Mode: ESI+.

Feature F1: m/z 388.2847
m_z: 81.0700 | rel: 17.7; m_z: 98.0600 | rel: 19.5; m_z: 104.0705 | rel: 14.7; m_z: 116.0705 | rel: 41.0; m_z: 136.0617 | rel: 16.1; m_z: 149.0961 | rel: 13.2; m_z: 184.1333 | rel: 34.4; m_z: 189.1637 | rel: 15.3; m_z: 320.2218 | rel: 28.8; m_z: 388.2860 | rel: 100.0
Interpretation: Ion formula probably C24H38NO3+. RT = 6.5 min.
Peak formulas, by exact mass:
388.2860: C24H38NO3+ precursor
320.2218: C19H30NO3+ (loss of C5H8)
189.1637: C14H21+
184.1333: C10H18NO2+
149.0961: C10H13O+
116.0705: C5H10NO2+
104.0705: C4H10NO2+
98.0600: C5H8NO+
81.0700: C6H9+

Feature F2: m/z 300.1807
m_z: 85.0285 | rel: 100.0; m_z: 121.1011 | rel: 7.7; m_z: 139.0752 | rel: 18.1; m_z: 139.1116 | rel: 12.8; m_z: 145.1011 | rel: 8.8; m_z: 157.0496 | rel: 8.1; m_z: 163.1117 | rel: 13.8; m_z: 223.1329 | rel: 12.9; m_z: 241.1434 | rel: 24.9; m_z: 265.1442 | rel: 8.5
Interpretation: Level 3: CAR 8:2;O | C15H25NO5 | [M+H]+. Only the carbons, unsaturation and extra oxygens of the chain are known. RT = 6.5 min.
Peak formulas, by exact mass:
265.1442: C15H21O4+ (loss of H2O + NH3)
241.1434: C13H21O4+ (loss of C2H5NO)
223.1329: C13H19O3+ (loss of C2H7NO2)
163.1117: C11H15O+
157.0496: C7H9O4+
139.1116: C9H15O+
139.0752: C8H11O2+
85.0285: C4H5O2+

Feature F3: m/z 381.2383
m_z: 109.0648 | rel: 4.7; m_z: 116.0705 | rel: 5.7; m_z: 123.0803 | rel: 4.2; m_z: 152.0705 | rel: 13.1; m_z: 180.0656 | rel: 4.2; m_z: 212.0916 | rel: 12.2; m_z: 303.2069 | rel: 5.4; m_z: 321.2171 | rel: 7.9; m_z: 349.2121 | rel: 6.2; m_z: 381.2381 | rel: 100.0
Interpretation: Ion formula probably C20H33N2O5+. RT = 6.5 min.
Peak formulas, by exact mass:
381.2381: C20H33N2O5+ precursor
349.2121: C19H29N2O4+ (loss of CH4O)
321.2171: C18H29N2O3+ (loss of C2H4O2)
303.2069: C18H27N2O2+ (loss of C2H6O3)
212.0916: C10H14NO4+
180.0656: C9H10NO3+
152.0705: C8H10NO2+
116.0705: C5H10NO2+
109.0648: C7H9O+

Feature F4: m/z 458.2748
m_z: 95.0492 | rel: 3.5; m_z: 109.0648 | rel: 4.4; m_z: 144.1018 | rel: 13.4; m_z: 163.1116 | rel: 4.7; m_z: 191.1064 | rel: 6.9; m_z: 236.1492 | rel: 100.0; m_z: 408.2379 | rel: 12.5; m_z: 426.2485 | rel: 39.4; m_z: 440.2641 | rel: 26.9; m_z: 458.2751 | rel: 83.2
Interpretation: Composition C23H40NO8+; not identified further. RT = 6.5 min.
Peak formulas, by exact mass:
458.2751: C23H40NO8+ precursor
440.2641: C23H38NO7+ (loss of H2O)
426.2485: C22H36NO7+ (loss of CH4O)
408.2379: C22H34NO6+ (loss of CH6O2)
236.1492: C10H22NO5+
191.1064: C12H15O2+
163.1116: C11H15O+
144.1018: C7H14NO2+
109.0648: C7H9O+

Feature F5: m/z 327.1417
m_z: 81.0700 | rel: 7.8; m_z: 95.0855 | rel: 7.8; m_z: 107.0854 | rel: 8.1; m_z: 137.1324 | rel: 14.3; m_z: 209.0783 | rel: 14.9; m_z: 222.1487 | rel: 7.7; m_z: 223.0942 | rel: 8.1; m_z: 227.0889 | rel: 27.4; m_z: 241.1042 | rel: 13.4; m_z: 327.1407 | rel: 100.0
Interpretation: C14H24NaO7+; most likely C14H24O7 as [M+Na]+. No structure assigned. RT = 6.6 min.
Peak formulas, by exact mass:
327.1407: C14H24NaO7+ precursor
241.1042: C10H18NaO5+ (loss of C4H6O2)
227.0889: C9H16NaO5+
223.0942: C10H16NaO4+
209.0783: C9H14NaO4+
137.1324: C10H17+
107.0854: C8H11+
95.0855: C7H11+
81.0700: C6H9+

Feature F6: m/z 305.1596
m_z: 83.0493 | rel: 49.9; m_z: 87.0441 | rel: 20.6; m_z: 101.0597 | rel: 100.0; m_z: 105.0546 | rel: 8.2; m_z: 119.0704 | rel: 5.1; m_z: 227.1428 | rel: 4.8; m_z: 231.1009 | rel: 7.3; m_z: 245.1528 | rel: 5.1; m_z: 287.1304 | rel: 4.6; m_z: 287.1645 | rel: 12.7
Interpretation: C14H25O7+; most likely C14H24O7 as [M+H]+. No structure assigned. RT = 6.6 min.
Peak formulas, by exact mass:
119.0704: C5H11O3+
105.0546: C4H9O3+
101.0597: C5H9O2+
87.0441: C4H7O2+
83.0493: C5H7O+

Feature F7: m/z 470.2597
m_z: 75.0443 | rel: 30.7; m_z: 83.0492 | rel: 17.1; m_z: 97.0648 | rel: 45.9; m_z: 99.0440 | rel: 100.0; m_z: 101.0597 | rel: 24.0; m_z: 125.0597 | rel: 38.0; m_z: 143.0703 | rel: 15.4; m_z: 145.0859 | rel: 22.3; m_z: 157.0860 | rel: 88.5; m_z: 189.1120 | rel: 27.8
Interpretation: C20H40NO11+; most likely C20H36O11 as [M+NH4]+. No structure assigned. RT = 6.7 min.
Peak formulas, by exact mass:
189.1120: C9H17O4+
157.0860: C8H13O3+
143.0703: C7H11O3+
125.0597: C7H9O2+
101.0597: C5H9O2+
99.0440: C5H7O2+
97.0648: C6H9O+
83.0492: C5H7O+
75.0443: C3H7O2+
Structure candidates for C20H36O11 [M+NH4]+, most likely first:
COC1OC(C)C(OC)C(C)(OC2OC(CO)C(OC)C(OC)C2OC(C)=O)C1OC: 0.10
not listed: 0.90

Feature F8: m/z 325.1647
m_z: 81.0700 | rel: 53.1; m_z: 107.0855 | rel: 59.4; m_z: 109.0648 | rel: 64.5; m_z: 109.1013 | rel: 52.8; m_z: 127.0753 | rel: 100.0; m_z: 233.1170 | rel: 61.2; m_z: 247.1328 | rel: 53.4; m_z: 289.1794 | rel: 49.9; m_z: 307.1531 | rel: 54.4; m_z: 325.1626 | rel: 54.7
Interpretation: C17H25O6+; most likely C17H24O6 as [M+H]+. No structure assigned. RT = 6.7 min.
Peak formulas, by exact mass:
325.1626: C17H25O6+ precursor
307.1531: C17H23O5+ (loss of H2O)
247.1328: C15H19O3+ (loss of C2H6O3)
233.1170: C14H17O3+ (loss of C3H8O3)
127.0753: C7H11O2+
109.1013: C8H13+
109.0648: C7H9O+
107.0855: C8H11+
81.0700: C6H9+

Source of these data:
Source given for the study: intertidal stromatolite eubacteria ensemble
Instrument: Q Exactive
Method: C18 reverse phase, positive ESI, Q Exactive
Material: pool water (dissolved organic matter)
Site: S7
Extract: methanol (100%)
Setting: stromatolite barrage pool
Project: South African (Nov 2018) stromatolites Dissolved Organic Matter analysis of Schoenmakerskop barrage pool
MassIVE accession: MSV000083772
